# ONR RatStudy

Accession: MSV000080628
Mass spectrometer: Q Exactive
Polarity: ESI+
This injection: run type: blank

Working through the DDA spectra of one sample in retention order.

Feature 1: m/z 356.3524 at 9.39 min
81.0700 21 C6H9+
83.0856 31 C6H11+
90.9767 21
95.0854 26 C7H11+
97.1009 38 C7H13+
107.0853 19 C8H11+
121.1011 20 C9H13+
161.0960 25
303.3041 19 C22H39+ (2 H2O + NH3 lost)
308.8979 37
321.3145 31 C22H41O+ (H2O + NH3 lost)
327.1780 30
338.3412 100 C22H44NO+ (H2O lost)
339.3436 33
Assignment: The ion is C22H46NO2+.

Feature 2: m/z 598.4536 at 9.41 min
85.1013 23 C6H13+
87.0441 8 C4H7O2+
89.0597 100 C4H9O2+
90.9762 6
133.0858 82 C6H13O3+
177.1118 33 C8H17O4+
180.1017 9 C10H14NO2+
184.8893 5
371.2288 7 C16H35O9+
507.4149 76
508.4179 33
509.4109 15 C30H55NO5+•
581.4331 6
598.4608 36
Assignment: The ion is C30H64NO10+.

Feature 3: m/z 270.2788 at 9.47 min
83.0854 1 C6H11+
95.0851 1 C7H11+
102.0913 2 C5H12NO+
103.0390 3
109.1012 1 C8H13+
116.1068 2 C6H14NO+
124.0869 1
135.0028 5
158.1539 12 C9H20NO+
159.1567 1
184.8889 3
225.1097 1
228.2320 3 C14H30NO+ (C3H6 lost)
270.2788 100 C17H36NO+ (precursor)
Assignment: Ion C17H36NO+, likely [M+H]+ of C17H35NO; structure open.
Ranked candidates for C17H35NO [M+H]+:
- 0.34 N-octylnonanamide, CCCCCCCCNC(=O)CCCCCCCC
- 0.07 N-dodecylpentanamide, CCCCCCCCCCCCNC(=O)CCCC
- 0.03 7-methyl-N-octyloctanamide, CCCCCCCCNC(=O)CCCCCC(C)C
- 0.56 something else

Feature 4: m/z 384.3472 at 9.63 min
81.0701 27 C6H9+
83.0856 33 C6H11+
95.0855 13 C7H11+
97.1012 21 C7H13+
100.0758 9 C5H10NO+
107.0854 10 C8H11+
111.1168 11 C8H15+
142.1220 9 C8H16NO+
149.1321 9 C11H17+
217.1232 10
303.3032 23 C22H39+ (CH7NO3 lost)
321.3138 36 C22H41O+ (CH5NO2 lost)
338.3406 100 C22H44NO+ (CH2O2 lost)
339.3449 30
Assignment: Ion C23H46NO3+, likely [M+H]+ of C23H45NO3; structure open.
